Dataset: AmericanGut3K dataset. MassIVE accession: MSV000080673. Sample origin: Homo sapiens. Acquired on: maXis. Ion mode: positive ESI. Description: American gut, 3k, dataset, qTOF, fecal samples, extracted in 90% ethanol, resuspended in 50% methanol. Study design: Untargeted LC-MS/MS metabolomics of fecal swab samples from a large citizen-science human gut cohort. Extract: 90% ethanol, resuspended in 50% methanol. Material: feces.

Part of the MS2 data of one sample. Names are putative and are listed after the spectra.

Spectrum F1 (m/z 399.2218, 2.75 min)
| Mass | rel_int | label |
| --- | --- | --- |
| 89.059 | 100 | C4H9O2+ |
| 117.055 | 15 | C5H9O3+ |
| 131.069 | 12 | C6H11O3+ |
| 133.085 | 74 |  |
| 177.111 | 56 |  |
| 205.104 | 32 |  |
| 283.179 | 20 |  |
| 327.208 | 15 |  |
| 371.228 | 98 | C16H35O9+ loss of CO |
| 399.225 | 34 | C17H35O10+ (precursor) |
Spectrum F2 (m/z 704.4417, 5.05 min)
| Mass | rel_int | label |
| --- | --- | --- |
| 89.059 | 6 | C4H9O2+ |
| 103.039 | 5 | C4H7O3+ |
| 171.137 | 100 | C10H19O2+ |
| 172.140 | 15 |  |
| 309.262 | 6 |  |
| 355.263 | 4 | C24H35O2+ |
| 373.269 | 3 |  |
| 391.285 | 7 |  |
| 688.441 | 4 |  |
| 704.442 | 53 | C32H66NO15+ (precursor) |
Spectrum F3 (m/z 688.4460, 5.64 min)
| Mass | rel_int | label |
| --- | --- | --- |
| 89.057 | 4 |  |
| 133.088 | 4 |  |
| 199.168 | 100 | C12H23O2+ |
| 200.171 | 11 |  |
| 331.248 | 3 |  |
| 349.174 | 4 |  |
| 363.201 | 4 |  |
| 635.397 | 4 |  |
| 671.414 | 4 |  |
| 688.449 | 56 | C32H66NO14+ (precursor) |
Spectrum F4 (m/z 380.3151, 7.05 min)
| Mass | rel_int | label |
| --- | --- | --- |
| 118.085 | 39 | C5H12NO2+ |
| 137.126 | 10 |  |
| 165.088 | 10 |  |
| 171.142 | 12 |  |
| 255.231 | 100 | C16H31O2+ |
| 256.160 | 10 |  |
| 256.234 | 16 |  |
| 355.296 | 9 |  |
| 361.290 | 11 |  |
| 362.310 | 9 |  |

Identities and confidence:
F1 (399.2218): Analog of Nonaethylene glycol (OCCOCCOCCOCCOCCOCCOCCOCCOCCO); mass difference -16.0313, -CH4. 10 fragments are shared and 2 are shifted. Ion C17H35O10+, neutral C17H34O10. The scaffold is a hypothesis.
F2 (704.4417): Likely formula C32H62O15 ([M+NH4]+, ion C32H66NO15+).
Chance of each structure for C32H62O15 [M+NH4]+: CCCCCCCC(=O)OCCOCCOCCOCCOCCOCCOCCOCCOCCOCCOCCOCC(=O)O (50%); CCCCC(CC)C(=O)OCCOCCOCCOCCOCCOCCOCCOCCOCCOCCOCCOCC(=O)O (19%); not listed (31%)
F3 (688.4460): Likely formula C32H62O14 ([M+NH4]+, ion C32H66NO14+). Class: Carboxylic acids and derivatives.
Chance of each structure for C32H62O14 [M+NH4]+: CCCCCCCCCC(=O)OCCOCCOCCOCCOCCOCCOCCOCCOCCOCCOCC(=O)O (50%); CCCCCCCCCC(=O)OCCOC(=O)COCCOCCOCCOCCOCCOCCOCCOCCOCCO (in silico) (5%); not listed (45%)
F4 (380.3151): Ion formula C23H42NO3+; adduct and structure open.
